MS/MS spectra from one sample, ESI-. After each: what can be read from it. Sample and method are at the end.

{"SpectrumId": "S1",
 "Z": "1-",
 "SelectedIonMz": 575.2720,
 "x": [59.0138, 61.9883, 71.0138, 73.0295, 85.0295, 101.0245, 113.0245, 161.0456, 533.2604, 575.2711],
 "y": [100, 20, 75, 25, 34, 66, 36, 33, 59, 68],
 "assignment": ["C2H3O2-", "", "C3H3O2-", "C3H5O2-", "C4H5O2-", "C4H5O3-", "C5H5O3-", "C6H9O5-", "C25H41O12- (C2H2O lost)", "precursor"]}
Annotation: Composition C27H43O13-; not identified further. Estimated probability 1.00. Energy setting: 27.5.

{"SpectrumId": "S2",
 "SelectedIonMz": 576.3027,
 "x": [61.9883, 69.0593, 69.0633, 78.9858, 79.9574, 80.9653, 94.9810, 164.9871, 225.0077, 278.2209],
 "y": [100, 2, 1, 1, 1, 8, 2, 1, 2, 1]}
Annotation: Unassigned. Energy setting: 27.5.

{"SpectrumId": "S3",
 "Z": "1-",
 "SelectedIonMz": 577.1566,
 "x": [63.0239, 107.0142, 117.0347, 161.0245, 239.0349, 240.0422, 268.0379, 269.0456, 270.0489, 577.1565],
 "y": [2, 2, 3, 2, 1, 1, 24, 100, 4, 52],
 "assignment": ["C5H3-", "", "C8H5O-", "C9H5O3-", "", "", "C15H8O5-•", "C15H9O5-", "", "precursor"]}
Annotation: Neutral formula C27H30O14 ([M-H]-); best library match Rhoifolin, SMILES CC1OC(OC2C(Oc3cc(O)c4c(=O)cc(-c5ccc(O)cc5)oc4c3)OC(CO)C(O)C2O)C(O)C(O)C1O. The isomer CC1OC(Oc2ccc(-c3cc(=O)c4c(O)cc(OC5OC(CO)C(O)C(O)C5O)cc4o3)cc2)C(O)C(O)C1O fits about as well. Energy setting: 27.5.

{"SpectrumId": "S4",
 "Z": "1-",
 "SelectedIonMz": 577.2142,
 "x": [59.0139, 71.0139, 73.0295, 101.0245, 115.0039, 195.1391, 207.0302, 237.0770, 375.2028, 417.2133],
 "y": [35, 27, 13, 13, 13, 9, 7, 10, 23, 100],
 "assignment": ["C2H3O2-", "C3H3O2-", "C3H5O2-", "C4H5O3-", "C4H3O4-", "C12H19O2-", "C10H7O5-", "C12H13O5-", "C18H31O8-", "C20H33O9- (C5H4O6 lost)"]}
Annotation: Tentative composition C25H37O15-. Estimated probability 0.82. Energy setting: 27.5.

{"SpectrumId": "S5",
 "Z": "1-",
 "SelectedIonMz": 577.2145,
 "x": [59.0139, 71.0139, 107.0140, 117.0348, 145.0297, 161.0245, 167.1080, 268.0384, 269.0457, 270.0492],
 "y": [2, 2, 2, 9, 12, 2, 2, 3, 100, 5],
 "assignment": ["", "", "", "C8H5O-", "C9H5O2-", "", "", "", "C15H9O5-", ""]}
Annotation: Formula only (level 4): ion C25H37O15-; adduct uncertain. Energy setting: 27.5.

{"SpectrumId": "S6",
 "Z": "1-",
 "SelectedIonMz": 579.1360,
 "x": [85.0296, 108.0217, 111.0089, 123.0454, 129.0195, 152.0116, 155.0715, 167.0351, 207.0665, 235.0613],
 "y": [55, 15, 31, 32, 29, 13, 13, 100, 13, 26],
 "assignment": ["C4H5O2-", "C6H4O2-•", "C5H3O3-", "C7H7O2-", "C5H5O4-", "C7H4O4-•", "C8H11O3-", "C8H7O4-", "C11H11O4-", "C12H11O5-"]}
Annotation: Tentative composition C26H27O15-. Estimated probability 0.87. Energy setting: 27.5.

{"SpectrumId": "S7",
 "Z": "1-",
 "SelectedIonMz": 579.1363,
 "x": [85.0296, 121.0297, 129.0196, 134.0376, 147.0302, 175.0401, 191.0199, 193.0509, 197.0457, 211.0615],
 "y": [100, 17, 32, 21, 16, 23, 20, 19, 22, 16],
 "assignment": ["C4H5O2-", "C7H5O2-", "C5H5O4-", "C8H6O2-•", "C5H7O5-", "C10H7O3-", "C6H7O7-", "C10H9O4-", "C9H9O5-", "C10H11O5-"]}
Annotation: Ion C26H27O15-, likely [M-H]- of C26H28O15; structure open. Estimated probability 0.99. Energy setting: 27.5.

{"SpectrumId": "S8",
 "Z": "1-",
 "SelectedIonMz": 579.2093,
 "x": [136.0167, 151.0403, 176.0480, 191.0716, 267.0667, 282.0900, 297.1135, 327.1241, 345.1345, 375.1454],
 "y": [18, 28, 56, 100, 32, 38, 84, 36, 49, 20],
 "assignment": ["C7H4O3-•", "C8H7O3-", "C10H8O3-•", "C11H11O3-", "C16H11O4-", "C17H14O4-•", "C18H17O4-", "C19H19O5-", "C19H21O6-", "C20H23O7-"]}
Annotation: Ion C28H35O13-, likely [M-H]- of C28H36O13; structure open. Estimated probability 0.94. Energy setting: 27.5.

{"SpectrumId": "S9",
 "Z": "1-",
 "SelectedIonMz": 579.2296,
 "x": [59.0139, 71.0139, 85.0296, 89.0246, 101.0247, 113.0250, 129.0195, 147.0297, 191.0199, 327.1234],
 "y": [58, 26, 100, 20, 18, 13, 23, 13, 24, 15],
 "assignment": ["C2H3O2-", "C3H3O2-", "C4H5O2-", "C3H5O3-", "C4H5O3-", "C5H5O3-", "C5H5O4-", "C5H7O5-", "C6H7O7-", ""]}
Annotation: Composition C25H39O15-; not identified further. Estimated probability 0.90. Energy setting: 27.5.

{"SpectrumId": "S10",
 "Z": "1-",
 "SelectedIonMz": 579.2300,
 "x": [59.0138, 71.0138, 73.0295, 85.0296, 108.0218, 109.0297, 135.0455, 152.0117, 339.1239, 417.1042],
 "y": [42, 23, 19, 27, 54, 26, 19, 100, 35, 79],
 "assignment": ["C2H3O2-", "C3H3O2-", "C3H5O2-", "C4H5O2-", "C6H4O2-•", "C6H5O2-", "C8H7O2-", "C7H4O4-•", "", "C17H21O12- (C8H18O3 lost)"]}
Annotation: Tentative composition C25H39O15-. Estimated probability 0.60. Energy setting: 27.5.

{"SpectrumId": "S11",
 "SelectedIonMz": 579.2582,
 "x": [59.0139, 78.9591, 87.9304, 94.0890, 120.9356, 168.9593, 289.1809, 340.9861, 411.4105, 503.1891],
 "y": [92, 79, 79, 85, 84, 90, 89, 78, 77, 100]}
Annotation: Unassigned. Energy setting: 27.5.

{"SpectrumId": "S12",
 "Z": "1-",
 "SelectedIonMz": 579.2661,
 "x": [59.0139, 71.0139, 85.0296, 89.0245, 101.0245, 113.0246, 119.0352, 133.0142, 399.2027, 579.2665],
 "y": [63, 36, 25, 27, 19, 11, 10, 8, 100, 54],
 "assignment": ["C2H3O2-", "C3H3O2-", "C4H5O2-", "C3H5O3-", "C4H5O3-", "C5H5O3-", "C4H7O4-", "C4H5O5-", "C20H31O8- (C6H12O6 lost)", "precursor"]}
Annotation: Level 4: C26H43O14-. Energy setting: 27.5.

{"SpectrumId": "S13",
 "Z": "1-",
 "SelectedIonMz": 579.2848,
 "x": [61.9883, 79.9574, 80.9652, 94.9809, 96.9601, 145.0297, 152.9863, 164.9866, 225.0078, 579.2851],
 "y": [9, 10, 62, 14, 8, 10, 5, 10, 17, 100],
 "assignment": ["", "", "HO3S-", "CH3O3S-", "HO4S-", "C9H5O2-", "C3H5O5S-", "C4H5O5S-", "C6H9O7S-", "precursor"]}
Annotation: Composition C27H47O11S-; not identified further. Class: Glycerolipids. Estimated probability 0.99. Energy setting: 27.5.

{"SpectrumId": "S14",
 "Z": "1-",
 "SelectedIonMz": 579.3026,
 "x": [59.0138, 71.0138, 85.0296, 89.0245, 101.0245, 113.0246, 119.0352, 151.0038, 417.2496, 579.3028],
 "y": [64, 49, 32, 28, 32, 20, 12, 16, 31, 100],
 "assignment": ["C2H3O2-", "C3H3O2-", "C4H5O2-", "C3H5O3-", "C4H5O3-", "C5H5O3-", "C4H7O4-", "", "C21H37O8- (C6H10O5 lost)", "precursor"]}
Annotation: Composition C27H47O13-; not identified further. Estimated probability 1.00. Energy setting: 27.5.

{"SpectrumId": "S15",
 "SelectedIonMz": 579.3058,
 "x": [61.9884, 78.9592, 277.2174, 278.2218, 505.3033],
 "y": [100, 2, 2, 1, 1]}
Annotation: Not annotated. Energy setting: 27.5.

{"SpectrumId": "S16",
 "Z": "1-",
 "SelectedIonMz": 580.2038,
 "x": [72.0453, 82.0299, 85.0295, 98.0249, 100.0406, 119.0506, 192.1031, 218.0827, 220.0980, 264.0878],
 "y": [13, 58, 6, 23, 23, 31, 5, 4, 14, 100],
 "assignment": ["C3H6NO-", "C4H4NO-", "C4H5O2-", "C4H4NO2-", "C4H6NO2-", "C8H7O-", "C11H14NO2-", "", "C12H14NO3-", "C13H14NO5-"]}
Annotation: C27H34NO13- fits the precursor and fragments; [M-H]- of C27H35NO13. Structure not assigned. Energy setting: 27.5.

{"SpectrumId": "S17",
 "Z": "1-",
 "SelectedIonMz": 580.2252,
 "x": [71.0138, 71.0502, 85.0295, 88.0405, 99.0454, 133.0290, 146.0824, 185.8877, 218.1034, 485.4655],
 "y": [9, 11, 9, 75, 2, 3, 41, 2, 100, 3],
 "assignment": ["C3H3O2-", "C4H7O-", "C4H5O2-", "C3H6NO2-", "", "", "C6H12NO3-", "", "C9H16NO5-", ""]}
Annotation: The ion is best explained as C24H38NO15-. Energy setting: 27.5.

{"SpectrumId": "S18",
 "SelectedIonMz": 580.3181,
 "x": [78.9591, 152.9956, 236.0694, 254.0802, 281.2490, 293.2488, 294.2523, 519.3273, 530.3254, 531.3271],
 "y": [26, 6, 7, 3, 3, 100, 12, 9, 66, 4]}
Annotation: No confident match or formula. Energy setting: 27.5.

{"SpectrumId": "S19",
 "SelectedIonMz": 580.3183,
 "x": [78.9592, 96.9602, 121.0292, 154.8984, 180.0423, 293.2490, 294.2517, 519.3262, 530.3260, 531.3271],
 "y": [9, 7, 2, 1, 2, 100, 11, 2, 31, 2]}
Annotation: Unknown. Energy setting: 27.5.

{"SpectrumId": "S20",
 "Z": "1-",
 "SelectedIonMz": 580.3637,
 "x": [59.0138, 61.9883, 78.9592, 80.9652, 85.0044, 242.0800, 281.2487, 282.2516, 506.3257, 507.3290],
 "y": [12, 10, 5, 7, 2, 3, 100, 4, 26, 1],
 "assignment": ["C2H3O2-", "", "O3P-", "", "", "", "C18H33O2-", "", "C25H49NO7P- (C3H6O2 lost)", ""]}
Annotation: Composition C28H55NO9P-; not identified further. Estimated probability 1.00. Energy setting: 27.5.

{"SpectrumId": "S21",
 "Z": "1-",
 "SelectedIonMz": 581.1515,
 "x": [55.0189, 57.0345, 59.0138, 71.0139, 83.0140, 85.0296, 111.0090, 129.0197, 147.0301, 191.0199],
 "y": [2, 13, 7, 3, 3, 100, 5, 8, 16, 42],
 "assignment": ["", "C3H5O-", "C2H3O2-", "", "", "C4H5O2-", "C5H3O3-", "C5H5O4-", "C5H7O5-", "C6H7O7-"]}
Annotation: Ion C26H29O15-, likely [M-H]- of C26H30O15; structure open. Estimated probability 0.74. Energy setting: 27.5.

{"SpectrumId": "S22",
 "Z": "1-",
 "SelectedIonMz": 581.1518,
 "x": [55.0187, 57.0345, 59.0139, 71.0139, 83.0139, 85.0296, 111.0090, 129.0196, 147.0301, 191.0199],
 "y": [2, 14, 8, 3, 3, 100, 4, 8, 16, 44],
 "assignment": ["", "C3H5O-", "C2H3O2-", "", "", "C4H5O2-", "", "C5H5O4-", "C5H7O5-", "C6H7O7-"]}
Annotation: Ion C26H29O15-, likely [M-H]- of C26H30O15; structure open. Estimated probability 0.74. Energy setting: 27.5.

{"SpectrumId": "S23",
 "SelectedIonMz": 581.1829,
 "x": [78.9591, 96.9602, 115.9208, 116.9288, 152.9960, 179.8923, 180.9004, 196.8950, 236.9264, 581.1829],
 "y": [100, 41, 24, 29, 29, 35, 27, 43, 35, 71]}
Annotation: Not annotated. Energy setting: 27.5.

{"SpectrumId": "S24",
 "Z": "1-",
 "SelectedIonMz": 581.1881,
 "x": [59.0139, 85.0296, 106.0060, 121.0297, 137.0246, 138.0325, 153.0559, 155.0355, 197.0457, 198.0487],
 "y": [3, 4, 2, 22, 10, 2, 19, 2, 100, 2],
 "assignment": ["", "", "", "C7H5O2-", "C7H5O3-", "", "C8H9O3-", "", "C9H9O5-", ""]}
Annotation: Ion C27H33O14-, likely [M-H]- of C27H34O14; structure open. Estimated probability 0.93. Energy setting: 27.5.
Chance of each structure for C27H34O14 [M-H]-: COc1cc(C(=O)OCC2(O)COC(OC3C(OCc4ccccc4)OC(CO)C(O)C3O)C2O)cc(OC)c1O: 0.30 | Syringin pentaacetate, COc1cc(C=CCOC(C)=O)cc(OC)c1OC1OC(COC(C)=O)C(OC(C)=O)C(OC(C)=O)C1OC(C)=O: 0.09 | COc1cc(C(=O)OCC2(O)COC(OCC3OC(OCc4ccccc4)C(O)C(O)C3O)C2O)cc(OC)c1O (in silico): 0.04 | other: 0.57

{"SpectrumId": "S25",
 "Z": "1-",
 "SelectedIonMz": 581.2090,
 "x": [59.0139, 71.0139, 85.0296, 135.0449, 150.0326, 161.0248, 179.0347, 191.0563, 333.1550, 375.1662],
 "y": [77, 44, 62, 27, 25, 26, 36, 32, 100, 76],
 "assignment": ["C2H3O2-", "C3H3O2-", "C4H5O2-", "C8H7O2-", "C8H6O3-•", "C9H5O3-", "C9H7O4-", "C7H11O6-", "C15H25O8-", "C17H27O9-"]}
Annotation: Tentative composition C24H37O16-. Estimated probability 0.86. Energy setting: 27.5.

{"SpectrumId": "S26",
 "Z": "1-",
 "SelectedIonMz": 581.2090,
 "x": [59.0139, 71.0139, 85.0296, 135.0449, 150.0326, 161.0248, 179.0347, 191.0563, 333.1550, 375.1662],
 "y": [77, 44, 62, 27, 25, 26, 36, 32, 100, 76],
 "assignment": ["C2H3O2-", "C3H3O2-", "C4H5O2-", "C8H7O2-", "C8H6O3-•", "C9H5O3-", "C9H7O4-", "C7H11O6-", "C15H25O8-", "C17H27O9-"]}
Annotation: Tentative composition C24H37O16-. Estimated probability 0.86. Energy setting: 27.5.

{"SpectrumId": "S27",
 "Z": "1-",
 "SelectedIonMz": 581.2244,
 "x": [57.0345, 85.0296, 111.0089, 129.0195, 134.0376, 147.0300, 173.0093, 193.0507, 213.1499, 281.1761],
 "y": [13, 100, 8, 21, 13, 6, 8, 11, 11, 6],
 "assignment": ["C3H5O-", "C4H5O2-", "C5H3O3-", "C5H5O4-", "C8H6O2-•", "C5H7O5-", "C6H5O6-", "C10H9O4-", "C12H21O3-", "C16H25O4-"]}
Annotation: Ion C28H37O13-, likely [M-H]- of C28H38O13; structure open. Estimated probability 0.99. Energy setting: 27.5.

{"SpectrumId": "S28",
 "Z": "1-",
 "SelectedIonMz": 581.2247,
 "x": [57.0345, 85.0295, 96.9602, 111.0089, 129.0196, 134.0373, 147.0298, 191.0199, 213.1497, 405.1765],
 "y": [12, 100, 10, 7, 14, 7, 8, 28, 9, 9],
 "assignment": ["C3H5O-", "C4H5O2-", "", "C5H3O3-", "C5H5O4-", "", "C5H7O5-", "C6H7O7-", "C12H21O3-", "C18H29O10- (C10H8O3 lost)"]}
Annotation: Composition C28H37O13-; not identified further. Estimated probability 1.00. Energy setting: 27.5.

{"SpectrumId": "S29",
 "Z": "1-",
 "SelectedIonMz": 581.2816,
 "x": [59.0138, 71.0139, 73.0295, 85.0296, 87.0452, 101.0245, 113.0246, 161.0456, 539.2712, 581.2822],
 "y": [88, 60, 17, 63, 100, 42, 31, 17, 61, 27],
 "assignment": ["C2H3O2-", "C3H3O2-", "C3H5O2-", "C4H5O2-", "C4H7O2-", "C4H5O3-", "C5H5O3-", "", "", "precursor"]}
Annotation: Level 3: related to the [M+HCOO]- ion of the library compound, CC(O)C=CC1C(C)CC(OC2OC(COC3OCC(O)(CO)C3O)C(O)C(O)C2O)CC1(C)C, with +CH2O (+30.0106 Da). Ion C26H45O14-, neutral C25H44O12. The formula is firmer than the structure. Energy setting: 27.5.

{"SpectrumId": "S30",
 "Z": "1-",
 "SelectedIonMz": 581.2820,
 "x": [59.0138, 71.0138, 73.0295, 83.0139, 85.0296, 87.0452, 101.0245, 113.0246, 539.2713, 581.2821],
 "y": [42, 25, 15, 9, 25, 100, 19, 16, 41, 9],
 "assignment": ["C2H3O2-", "C3H3O2-", "C3H5O2-", "C4H3O2-", "C4H5O2-", "C4H7O2-", "C4H5O3-", "C5H5O3-", "C24H43O13- (C2H2O lost)", "precursor"]}
Annotation: Ion C26H45O14-, likely [M-H]- of C26H46O14; structure open. Estimated probability 0.99. Energy setting: 27.5.

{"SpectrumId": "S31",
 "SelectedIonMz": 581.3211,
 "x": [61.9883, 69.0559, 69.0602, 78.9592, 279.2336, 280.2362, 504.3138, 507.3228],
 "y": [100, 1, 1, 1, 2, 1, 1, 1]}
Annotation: Not annotated. Energy setting: 27.5.

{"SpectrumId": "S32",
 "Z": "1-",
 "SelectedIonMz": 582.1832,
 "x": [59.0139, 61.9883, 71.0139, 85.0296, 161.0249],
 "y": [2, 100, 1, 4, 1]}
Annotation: Formula only (level 4): ion C26H32NO14-; adduct uncertain. Energy setting: 27.5.

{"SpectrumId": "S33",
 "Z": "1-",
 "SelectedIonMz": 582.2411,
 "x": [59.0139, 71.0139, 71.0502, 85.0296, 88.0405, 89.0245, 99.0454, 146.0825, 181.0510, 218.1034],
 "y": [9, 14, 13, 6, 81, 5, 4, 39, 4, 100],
 "assignment": ["C2H3O2-", "C3H3O2-", "C4H7O-", "C4H5O2-", "C3H6NO2-", "C3H5O3-", "C5H7O2-", "C6H12NO3-", "", "C9H16NO5-"]}
Annotation: Level 4: C24H40NO15-. Energy setting: 27.5.

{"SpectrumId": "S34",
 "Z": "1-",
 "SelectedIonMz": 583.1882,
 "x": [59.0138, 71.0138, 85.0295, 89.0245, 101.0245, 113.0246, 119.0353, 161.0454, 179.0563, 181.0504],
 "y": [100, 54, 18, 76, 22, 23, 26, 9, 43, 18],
 "assignment": ["C2H3O2-", "C3H3O2-", "C4H5O2-", "C3H5O3-", "C4H5O3-", "C5H5O3-", "C4H7O4-", "C6H9O5-", "C6H11O6-", "C9H9O4-"]}
Annotation: Composition C23H35O17-; not identified further. Estimated probability 0.99. Energy setting: 27.5.

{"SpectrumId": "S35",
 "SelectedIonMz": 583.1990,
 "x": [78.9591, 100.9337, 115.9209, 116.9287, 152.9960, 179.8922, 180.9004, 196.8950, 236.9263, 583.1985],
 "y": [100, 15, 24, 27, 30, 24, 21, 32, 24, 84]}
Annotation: Not annotated. Energy setting: 27.5.

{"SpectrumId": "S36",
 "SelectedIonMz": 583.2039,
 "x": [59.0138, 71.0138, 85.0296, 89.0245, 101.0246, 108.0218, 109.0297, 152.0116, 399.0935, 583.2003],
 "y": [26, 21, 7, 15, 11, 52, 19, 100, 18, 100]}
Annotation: Unassigned. Energy setting: 27.5.

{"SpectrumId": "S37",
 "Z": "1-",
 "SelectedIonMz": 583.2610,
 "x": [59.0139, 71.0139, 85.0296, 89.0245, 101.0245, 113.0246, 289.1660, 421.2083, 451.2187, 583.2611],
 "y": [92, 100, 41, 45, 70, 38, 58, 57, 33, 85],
 "assignment": ["C2H3O2-", "C3H3O2-", "C4H5O2-", "C3H5O3-", "C4H5O3-", "C5H5O3-", "C14H25O6-", "C19H33O10- (C6H10O5 lost)", "C20H35O11- (C5H8O4 lost)", "precursor"]}
Annotation: Composition C25H43O15-; not identified further. Estimated probability 1.00. Energy setting: 27.5.

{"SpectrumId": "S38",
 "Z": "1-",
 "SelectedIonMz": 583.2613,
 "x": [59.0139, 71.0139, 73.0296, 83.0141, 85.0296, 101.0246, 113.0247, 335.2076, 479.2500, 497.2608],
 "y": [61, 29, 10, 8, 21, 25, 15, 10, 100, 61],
 "assignment": ["C2H3O2-", "C3H3O2-", "C3H5O2-", "C4H3O2-", "C4H5O2-", "C4H5O3-", "C5H5O3-", "C16H31O7-", "C22H39O11- (C3H4O4 lost)", "C22H41O12- (C3H2O3 lost)"]}
Annotation: Tentative composition C25H43O15-. Estimated probability 0.88. Energy setting: 27.5.

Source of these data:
Source given for the study: Leonurus japonicus
Mass spectrometer: Q Exactive
Dataset: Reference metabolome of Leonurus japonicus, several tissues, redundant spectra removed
